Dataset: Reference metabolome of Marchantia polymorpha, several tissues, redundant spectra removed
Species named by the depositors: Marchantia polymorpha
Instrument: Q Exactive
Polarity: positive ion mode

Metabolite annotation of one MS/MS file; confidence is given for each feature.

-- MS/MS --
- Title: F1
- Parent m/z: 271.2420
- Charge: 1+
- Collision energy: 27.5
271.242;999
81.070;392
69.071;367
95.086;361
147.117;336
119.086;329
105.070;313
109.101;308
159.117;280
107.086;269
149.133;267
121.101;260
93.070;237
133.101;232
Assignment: The ion is C20H31+. (p = 1.00).
Peak formulas, by exact mass: 69.071 = C5H9+ | 81.070 = C6H9+ | 93.070 = C7H9+ | 95.086 = C7H11+ | 105.070 = C8H9+ | 107.086 = C8H11+ | 109.101 = C8H13+ | 119.086 = C9H11+ | 121.101 = C9H13+ | 133.101 = C10H13+ | 147.117 = C11H15+ | 149.133 = C11H17+ | 159.117 = C12H15+ | 271.242 = C20H31+ precursor

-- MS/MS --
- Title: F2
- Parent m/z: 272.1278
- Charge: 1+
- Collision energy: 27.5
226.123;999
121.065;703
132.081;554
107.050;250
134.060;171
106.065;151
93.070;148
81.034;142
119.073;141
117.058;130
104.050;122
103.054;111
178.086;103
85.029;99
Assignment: Ion C16H18NO3+, likely [M+H]+ of C16H17NO3; structure open. (p = 0.93).
Peak formulas, by exact mass: 81.034 = C5H5O+ | 85.029 = C4H5O2+ | 93.070 = C7H9+ | 103.054 = C8H7+ | 104.050 = C7H6N+ | 106.065 = C7H8N+ | 107.050 = C7H7O+ | 117.058 = C8H7N+• | 119.073 = C8H9N+• | 121.065 = C8H9O+ | 132.081 = C9H10N+ | 134.060 = C8H8NO+ | 226.123 = C15H16NO+ (loss of CH2O2)

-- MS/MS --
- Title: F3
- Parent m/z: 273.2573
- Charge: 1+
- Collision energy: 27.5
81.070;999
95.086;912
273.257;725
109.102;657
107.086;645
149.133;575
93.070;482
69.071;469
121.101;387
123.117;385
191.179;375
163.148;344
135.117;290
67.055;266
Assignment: The ion is C20H33+. (p = 1.00).
Peak formulas, by exact mass: 67.055 = C5H7+ | 69.071 = C5H9+ | 81.070 = C6H9+ | 93.070 = C7H9+ | 95.086 = C7H11+ | 107.086 = C8H11+ | 109.102 = C8H13+ | 121.101 = C9H13+ | 123.117 = C9H15+ | 135.117 = C10H15+ | 149.133 = C11H17+ | 163.148 = C12H19+ | 191.179 = C14H23+ (loss of C6H10) | 273.257 = C20H33+ precursor

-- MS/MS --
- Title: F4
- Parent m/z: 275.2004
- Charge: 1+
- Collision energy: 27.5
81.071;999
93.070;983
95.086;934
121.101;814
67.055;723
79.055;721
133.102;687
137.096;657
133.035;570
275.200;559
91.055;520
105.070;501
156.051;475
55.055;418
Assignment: The ion is C18H27O2+. (p = 1.00).
Peak formulas, by exact mass: 55.055 = C4H7+ | 67.055 = C5H7+ | 79.055 = C6H7+ | 81.071 = C6H9+ | 91.055 = C7H7+ | 93.070 = C7H9+ | 95.086 = C7H11+ | 105.070 = C8H9+ | 121.101 = C9H13+ | 133.102 = C10H13+ | 137.096 = C9H13O+ | 275.200 = C18H27O2+ precursor

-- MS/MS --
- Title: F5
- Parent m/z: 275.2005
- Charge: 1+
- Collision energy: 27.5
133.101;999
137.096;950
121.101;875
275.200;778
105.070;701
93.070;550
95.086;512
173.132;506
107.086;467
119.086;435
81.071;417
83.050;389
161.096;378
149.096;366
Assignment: Level 4: C18H27O2+.
Peak formulas, by exact mass: 81.071 = C6H9+ | 83.050 = C5H7O+ | 93.070 = C7H9+ | 95.086 = C7H11+ | 105.070 = C8H9+ | 107.086 = C8H11+ | 119.086 = C9H11+ | 121.101 = C9H13+ | 133.101 = C10H13+ | 137.096 = C9H13O+ | 149.096 = C10H13O+ | 161.096 = C11H13O+ | 173.132 = C13H17+ | 275.200 = C18H27O2+ precursor

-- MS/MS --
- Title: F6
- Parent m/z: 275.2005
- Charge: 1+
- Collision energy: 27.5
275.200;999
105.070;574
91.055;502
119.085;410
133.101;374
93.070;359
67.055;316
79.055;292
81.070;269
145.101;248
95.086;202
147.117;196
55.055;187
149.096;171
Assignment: The ion is C18H27O2+. (p = 1.00).
Peak formulas, by exact mass: 55.055 = C4H7+ | 67.055 = C5H7+ | 79.055 = C6H7+ | 81.070 = C6H9+ | 91.055 = C7H7+ | 93.070 = C7H9+ | 95.086 = C7H11+ | 105.070 = C8H9+ | 119.085 = C9H11+ | 133.101 = C10H13+ | 145.101 = C11H13+ | 147.117 = C11H15+ | 149.096 = C10H13O+ | 275.200 = C18H27O2+ precursor

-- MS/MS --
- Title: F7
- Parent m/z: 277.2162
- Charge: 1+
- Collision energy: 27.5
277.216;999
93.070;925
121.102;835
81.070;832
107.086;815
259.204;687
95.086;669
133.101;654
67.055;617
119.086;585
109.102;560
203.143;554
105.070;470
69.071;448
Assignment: The ion is C18H29O2+. (p = 1.00).
Peak formulas, by exact mass: 67.055 = C5H7+ | 69.071 = C5H9+ | 81.070 = C6H9+ | 93.070 = C7H9+ | 95.086 = C7H11+ | 105.070 = C8H9+ | 107.086 = C8H11+ | 109.102 = C8H13+ | 119.086 = C9H11+ | 121.102 = C9H13+ | 133.101 = C10H13+ | 203.143 = C14H19O+ (loss of C4H10O) | 277.216 = C18H29O2+ precursor

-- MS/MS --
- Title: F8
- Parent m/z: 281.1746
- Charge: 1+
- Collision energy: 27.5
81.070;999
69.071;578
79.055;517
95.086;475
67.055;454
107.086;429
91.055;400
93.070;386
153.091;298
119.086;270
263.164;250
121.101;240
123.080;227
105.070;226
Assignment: The ion is C16H25O4+. (p = 1.00).
Peak formulas, by exact mass: 67.055 = C5H7+ | 69.071 = C5H9+ | 79.055 = C6H7+ | 81.070 = C6H9+ | 91.055 = C7H7+ | 93.070 = C7H9+ | 95.086 = C7H11+ | 105.070 = C8H9+ | 107.086 = C8H11+ | 119.086 = C9H11+ | 121.101 = C9H13+ | 123.080 = C8H11O+ | 153.091 = C9H13O2+ | 263.164 = C16H23O3+ (loss of H2O)

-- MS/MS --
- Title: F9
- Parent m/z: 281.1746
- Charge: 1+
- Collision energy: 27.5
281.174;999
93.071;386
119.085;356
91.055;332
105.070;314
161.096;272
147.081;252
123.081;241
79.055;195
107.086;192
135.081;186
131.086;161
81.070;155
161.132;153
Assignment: The ion is C16H25O4+. (p = 1.00).
Peak formulas, by exact mass: 79.055 = C6H7+ | 81.070 = C6H9+ | 91.055 = C7H7+ | 93.071 = C7H9+ | 105.070 = C8H9+ | 107.086 = C8H11+ | 119.085 = C9H11+ | 123.081 = C8H11O+ | 131.086 = C10H11+ | 135.081 = C9H11O+ | 147.081 = C10H11O+ | 161.096 = C11H13O+ | 161.132 = C12H17+ | 281.174 = C16H25O4+ precursor

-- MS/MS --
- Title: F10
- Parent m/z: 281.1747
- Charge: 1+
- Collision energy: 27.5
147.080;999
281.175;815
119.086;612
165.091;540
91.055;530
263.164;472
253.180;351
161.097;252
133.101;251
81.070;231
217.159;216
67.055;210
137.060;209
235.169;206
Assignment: The ion is C16H25O4+. (p = 1.00).
Peak formulas, by exact mass: 67.055 = C5H7+ | 81.070 = C6H9+ | 91.055 = C7H7+ | 119.086 = C9H11+ | 133.101 = C10H13+ | 137.060 = C8H9O2+ | 147.080 = C10H11O+ | 161.097 = C11H13O+ | 165.091 = C10H13O2+ | 217.159 = C15H21O+ (loss of CH2O2 + H2O) | 235.169 = C15H23O2+ (loss of CH2O2) | 253.180 = C15H25O3+ (loss of CO) | 263.164 = C16H23O3+ (loss of H2O) | 281.175 = C16H25O4+ precursor

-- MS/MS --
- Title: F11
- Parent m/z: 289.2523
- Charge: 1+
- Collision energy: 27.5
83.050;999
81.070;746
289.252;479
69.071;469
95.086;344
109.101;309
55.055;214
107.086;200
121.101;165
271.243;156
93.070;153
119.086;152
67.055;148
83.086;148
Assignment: The ion is C20H33O+. (p = 1.00).
Peak formulas, by exact mass: 55.055 = C4H7+ | 67.055 = C5H7+ | 69.071 = C5H9+ | 81.070 = C6H9+ | 83.050 = C5H7O+ | 83.086 = C6H11+ | 93.070 = C7H9+ | 95.086 = C7H11+ | 107.086 = C8H11+ | 109.101 = C8H13+ | 119.086 = C9H11+ | 121.101 = C9H13+ | 271.243 = C20H31+ (loss of H2O) | 289.252 = C20H33O+ precursor

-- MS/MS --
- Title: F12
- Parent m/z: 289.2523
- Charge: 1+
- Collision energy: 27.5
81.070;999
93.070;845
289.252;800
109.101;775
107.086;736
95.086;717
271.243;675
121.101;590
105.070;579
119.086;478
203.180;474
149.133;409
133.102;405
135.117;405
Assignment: The ion is C20H33O+. (p = 1.00).
Peak formulas, by exact mass: 81.070 = C6H9+ | 93.070 = C7H9+ | 95.086 = C7H11+ | 105.070 = C8H9+ | 107.086 = C8H11+ | 109.101 = C8H13+ | 119.086 = C9H11+ | 121.101 = C9H13+ | 133.102 = C10H13+ | 135.117 = C10H15+ | 149.133 = C11H17+ | 203.180 = C15H23+ (loss of C5H10O) | 271.243 = C20H31+ (loss of H2O) | 289.252 = C20H33O+ precursor

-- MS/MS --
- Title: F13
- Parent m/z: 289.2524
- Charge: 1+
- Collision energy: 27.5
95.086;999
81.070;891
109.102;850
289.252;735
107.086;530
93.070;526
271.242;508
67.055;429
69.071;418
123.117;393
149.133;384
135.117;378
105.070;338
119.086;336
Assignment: The ion is C20H33O+. (p = 1.00).
Peak formulas, by exact mass: 67.055 = C5H7+ | 69.071 = C5H9+ | 81.070 = C6H9+ | 93.070 = C7H9+ | 95.086 = C7H11+ | 105.070 = C8H9+ | 107.086 = C8H11+ | 109.102 = C8H13+ | 119.086 = C9H11+ | 123.117 = C9H15+ | 135.117 = C10H15+ | 149.133 = C11H17+ | 289.252 = C20H33O+ precursor

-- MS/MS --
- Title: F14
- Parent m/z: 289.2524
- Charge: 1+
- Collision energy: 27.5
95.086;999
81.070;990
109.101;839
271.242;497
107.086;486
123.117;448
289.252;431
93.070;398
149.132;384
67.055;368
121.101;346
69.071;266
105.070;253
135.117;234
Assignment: The ion is C20H33O+. (p = 1.00).
Peak formulas, by exact mass: 67.055 = C5H7+ | 69.071 = C5H9+ | 81.070 = C6H9+ | 93.070 = C7H9+ | 95.086 = C7H11+ | 105.070 = C8H9+ | 107.086 = C8H11+ | 109.101 = C8H13+ | 121.101 = C9H13+ | 123.117 = C9H15+ | 135.117 = C10H15+ | 149.132 = C11H17+ | 271.242 = C20H31+ (loss of H2O) | 289.252 = C20H33O+ precursor

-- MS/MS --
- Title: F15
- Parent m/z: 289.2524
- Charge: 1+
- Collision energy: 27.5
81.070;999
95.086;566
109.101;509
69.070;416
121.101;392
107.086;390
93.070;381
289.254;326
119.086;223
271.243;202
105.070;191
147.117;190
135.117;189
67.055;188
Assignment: The ion is C20H33O+. (p = 1.00).
Peak formulas, by exact mass: 67.055 = C5H7+ | 69.070 = C5H9+ | 81.070 = C6H9+ | 93.070 = C7H9+ | 95.086 = C7H11+ | 105.070 = C8H9+ | 107.086 = C8H11+ | 109.101 = C8H13+ | 119.086 = C9H11+ | 121.101 = C9H13+ | 135.117 = C10H15+ | 147.117 = C11H15+ | 271.243 = C20H31+ (loss of H2O) | 289.254 = C20H33O+ precursor

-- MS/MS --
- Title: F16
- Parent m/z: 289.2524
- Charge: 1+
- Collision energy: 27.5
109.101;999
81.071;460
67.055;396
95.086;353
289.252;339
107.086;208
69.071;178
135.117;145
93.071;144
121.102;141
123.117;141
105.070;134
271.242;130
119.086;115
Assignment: The ion is C20H33O+. (p = 1.00).
Peak formulas, by exact mass: 67.055 = C5H7+ | 69.071 = C5H9+ | 81.071 = C6H9+ | 93.071 = C7H9+ | 95.086 = C7H11+ | 105.070 = C8H9+ | 107.086 = C8H11+ | 109.101 = C8H13+ | 119.086 = C9H11+ | 121.102 = C9H13+ | 123.117 = C9H15+ | 135.117 = C10H15+ | 271.242 = C20H31+ (loss of H2O) | 289.252 = C20H33O+ precursor

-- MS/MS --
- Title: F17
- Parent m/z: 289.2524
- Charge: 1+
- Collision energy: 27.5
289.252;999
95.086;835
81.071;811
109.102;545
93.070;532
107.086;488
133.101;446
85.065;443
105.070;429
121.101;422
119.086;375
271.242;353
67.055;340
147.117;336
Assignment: The ion is C20H33O+. (p = 1.00).
Peak formulas, by exact mass: 67.055 = C5H7+ | 81.071 = C6H9+ | 85.065 = C5H9O+ | 93.070 = C7H9+ | 95.086 = C7H11+ | 105.070 = C8H9+ | 107.086 = C8H11+ | 109.102 = C8H13+ | 119.086 = C9H11+ | 121.101 = C9H13+ | 133.101 = C10H13+ | 147.117 = C11H15+ | 271.242 = C20H31+ (loss of H2O) | 289.252 = C20H33O+ precursor

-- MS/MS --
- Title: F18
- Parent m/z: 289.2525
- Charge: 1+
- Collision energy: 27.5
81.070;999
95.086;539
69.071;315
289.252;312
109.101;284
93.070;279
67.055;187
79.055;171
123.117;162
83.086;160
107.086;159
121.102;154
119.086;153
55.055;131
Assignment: The ion is C20H33O+. (p = 1.00).
Peak formulas, by exact mass: 55.055 = C4H7+ | 67.055 = C5H7+ | 69.071 = C5H9+ | 79.055 = C6H7+ | 81.070 = C6H9+ | 83.086 = C6H11+ | 93.070 = C7H9+ | 95.086 = C7H11+ | 107.086 = C8H11+ | 109.101 = C8H13+ | 119.086 = C9H11+ | 121.102 = C9H13+ | 123.117 = C9H15+ | 289.252 = C20H33O+ precursor

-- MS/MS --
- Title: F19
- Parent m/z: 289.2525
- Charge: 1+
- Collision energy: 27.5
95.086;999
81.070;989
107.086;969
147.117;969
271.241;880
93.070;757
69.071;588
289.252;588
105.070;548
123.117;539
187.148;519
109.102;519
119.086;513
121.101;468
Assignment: The ion is C20H33O+. (p = 1.00).
Peak formulas, by exact mass: 69.071 = C5H9+ | 81.070 = C6H9+ | 93.070 = C7H9+ | 95.086 = C7H11+ | 105.070 = C8H9+ | 107.086 = C8H11+ | 109.102 = C8H13+ | 119.086 = C9H11+ | 121.101 = C9H13+ | 123.117 = C9H15+ | 147.117 = C11H15+ | 187.148 = C14H19+ | 289.252 = C20H33O+ precursor

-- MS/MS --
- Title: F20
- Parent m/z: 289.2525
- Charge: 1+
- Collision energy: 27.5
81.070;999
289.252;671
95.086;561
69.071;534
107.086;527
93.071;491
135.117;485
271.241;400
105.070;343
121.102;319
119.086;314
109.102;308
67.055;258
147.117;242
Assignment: The ion is C20H33O+. Likely class: Prenol lipids. (p = 1.00).
Peak formulas, by exact mass: 67.055 = C5H7+ | 69.071 = C5H9+ | 81.070 = C6H9+ | 93.071 = C7H9+ | 95.086 = C7H11+ | 105.070 = C8H9+ | 107.086 = C8H11+ | 109.102 = C8H13+ | 119.086 = C9H11+ | 121.102 = C9H13+ | 135.117 = C10H15+ | 147.117 = C11H15+ | 289.252 = C20H33O+ precursor

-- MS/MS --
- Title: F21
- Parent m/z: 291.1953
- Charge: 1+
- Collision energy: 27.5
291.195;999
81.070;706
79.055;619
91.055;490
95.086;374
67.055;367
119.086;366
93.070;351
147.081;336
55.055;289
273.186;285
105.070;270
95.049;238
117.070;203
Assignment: The ion is C18H27O3+. (p = 1.00).
Peak formulas, by exact mass: 55.055 = C4H7+ | 67.055 = C5H7+ | 79.055 = C6H7+ | 81.070 = C6H9+ | 91.055 = C7H7+ | 93.070 = C7H9+ | 95.049 = C6H7O+ | 95.086 = C7H11+ | 105.070 = C8H9+ | 117.070 = C9H9+ | 119.086 = C9H11+ | 147.081 = C10H11O+ | 273.186 = C18H25O2+ (loss of H2O) | 291.195 = C18H27O3+ precursor

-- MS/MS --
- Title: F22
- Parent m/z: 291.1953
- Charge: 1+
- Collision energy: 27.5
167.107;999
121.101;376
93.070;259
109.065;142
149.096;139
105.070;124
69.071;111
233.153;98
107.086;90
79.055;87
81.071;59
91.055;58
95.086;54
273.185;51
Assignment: The ion is C18H27O3+. (p = 1.00).
Peak formulas, by exact mass: 69.071 = C5H9+ | 79.055 = C6H7+ | 81.071 = C6H9+ | 91.055 = C7H7+ | 93.070 = C7H9+ | 95.086 = C7H11+ | 105.070 = C8H9+ | 107.086 = C8H11+ | 109.065 = C7H9O+ | 121.101 = C9H13+ | 149.096 = C10H13O+ | 167.107 = C10H15O2+ | 273.185 = C18H25O2+ (loss of H2O)

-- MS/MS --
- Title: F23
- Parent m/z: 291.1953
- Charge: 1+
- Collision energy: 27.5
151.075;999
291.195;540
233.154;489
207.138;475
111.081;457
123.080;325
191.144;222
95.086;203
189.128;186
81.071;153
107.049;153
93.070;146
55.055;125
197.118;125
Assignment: The ion is C18H27O3+. (p = 0.99).
Peak formulas, by exact mass: 55.055 = C4H7+ | 81.071 = C6H9+ | 93.070 = C7H9+ | 95.086 = C7H11+ | 107.049 = C7H7O+ | 111.081 = C7H11O+ | 123.080 = C8H11O+ | 151.075 = C9H11O2+ | 189.128 = C13H17O+ | 191.144 = C13H19O+ | 197.118 = C11H17O3+ (loss of C7H10) | 207.138 = C13H19O2+ (loss of C5H8O) | 233.154 = C15H21O2+ (loss of C3H6O) | 291.195 = C18H27O3+ precursor

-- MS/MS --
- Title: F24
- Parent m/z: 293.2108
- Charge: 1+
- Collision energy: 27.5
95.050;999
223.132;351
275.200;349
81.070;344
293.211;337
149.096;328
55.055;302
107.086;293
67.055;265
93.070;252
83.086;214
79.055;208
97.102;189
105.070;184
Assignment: The ion is C18H29O3+. (p = 1.00).
Peak formulas, by exact mass: 55.055 = C4H7+ | 67.055 = C5H7+ | 79.055 = C6H7+ | 81.070 = C6H9+ | 83.086 = C6H11+ | 93.070 = C7H9+ | 95.050 = C6H7O+ | 97.102 = C7H13+ | 105.070 = C8H9+ | 107.086 = C8H11+ | 149.096 = C10H13O+ | 293.211 = C18H29O3+ precursor

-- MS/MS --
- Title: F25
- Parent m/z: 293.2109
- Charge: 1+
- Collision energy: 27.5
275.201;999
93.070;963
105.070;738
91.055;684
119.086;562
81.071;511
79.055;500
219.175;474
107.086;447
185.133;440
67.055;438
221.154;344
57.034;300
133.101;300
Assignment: The ion is C18H29O3+. (p = 1.00).
Peak formulas, by exact mass: 57.034 = C3H5O+ | 67.055 = C5H7+ | 79.055 = C6H7+ | 81.071 = C6H9+ | 91.055 = C7H7+ | 93.070 = C7H9+ | 105.070 = C8H9+ | 107.086 = C8H11+ | 119.086 = C9H11+ | 133.101 = C10H13+ | 219.175 = C15H23O+ (loss of C3H6O2) | 221.154 = C14H21O2+ (loss of C4H8O) | 275.201 = C18H27O2+ (loss of H2O)

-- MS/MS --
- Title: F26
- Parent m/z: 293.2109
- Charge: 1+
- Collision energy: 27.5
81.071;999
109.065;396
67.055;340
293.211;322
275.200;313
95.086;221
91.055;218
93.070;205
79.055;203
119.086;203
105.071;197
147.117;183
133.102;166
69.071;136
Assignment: The ion is C18H29O3+. (p = 1.00).
Peak formulas, by exact mass: 67.055 = C5H7+ | 69.071 = C5H9+ | 79.055 = C6H7+ | 81.071 = C6H9+ | 91.055 = C7H7+ | 93.070 = C7H9+ | 95.086 = C7H11+ | 105.071 = C8H9+ | 109.065 = C7H9O+ | 119.086 = C9H11+ | 133.102 = C10H13+ | 147.117 = C11H15+ | 293.211 = C18H29O3+ precursor

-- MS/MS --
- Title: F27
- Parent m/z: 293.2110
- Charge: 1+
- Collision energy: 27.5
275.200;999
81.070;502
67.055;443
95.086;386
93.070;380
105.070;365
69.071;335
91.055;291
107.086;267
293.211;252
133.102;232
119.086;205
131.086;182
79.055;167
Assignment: The ion is C18H29O3+. (p = 1.00).
Peak formulas, by exact mass: 67.055 = C5H7+ | 69.071 = C5H9+ | 79.055 = C6H7+ | 81.070 = C6H9+ | 91.055 = C7H7+ | 93.070 = C7H9+ | 95.086 = C7H11+ | 105.070 = C8H9+ | 107.086 = C8H11+ | 119.086 = C9H11+ | 131.086 = C10H11+ | 133.102 = C10H13+ | 275.200 = C18H27O2+ (loss of H2O) | 293.211 = C18H29O3+ precursor

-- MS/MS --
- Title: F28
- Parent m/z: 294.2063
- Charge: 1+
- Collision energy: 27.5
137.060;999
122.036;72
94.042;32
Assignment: The ion is C17H28NO3+. (p = 1.00).
Peak formulas, by exact mass: 137.060 = C8H9O2+

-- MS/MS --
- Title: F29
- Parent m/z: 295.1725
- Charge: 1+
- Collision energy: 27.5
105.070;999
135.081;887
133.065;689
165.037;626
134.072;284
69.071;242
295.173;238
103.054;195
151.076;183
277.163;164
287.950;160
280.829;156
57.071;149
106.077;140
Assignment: Best ion formula, uncertain: C17H27O2S+. (p = 0.79).
Peak formulas, by exact mass: 57.071 = C4H9+ | 69.071 = C5H9+ | 103.054 = C8H7+ | 105.070 = C8H9+ | 106.077 = C8H10+• | 133.065 = C9H9O+ | 134.072 = C9H10O+• | 135.081 = C9H11O+ | 151.076 = C9H11O2+ | 165.037 = C9H9OS+ | 277.163 = C17H25OS+ (loss of H2O) | 295.173 = C17H27O2S+ precursor

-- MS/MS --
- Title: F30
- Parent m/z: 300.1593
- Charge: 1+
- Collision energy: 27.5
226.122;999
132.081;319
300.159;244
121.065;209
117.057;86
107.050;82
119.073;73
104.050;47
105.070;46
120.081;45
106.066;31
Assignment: Ion C18H22NO3+, likely [M+H]+ of C18H21NO3; structure open. (p = 0.97).
Peak formulas, by exact mass: 104.050 = C7H6N+ | 105.070 = C8H9+ | 107.050 = C7H7O+ | 120.081 = C8H10N+ | 121.065 = C8H9O+ | 132.081 = C9H10N+ | 226.122 = C15H16NO+ (loss of C3H6O2) | 300.159 = C18H22NO3+ precursor
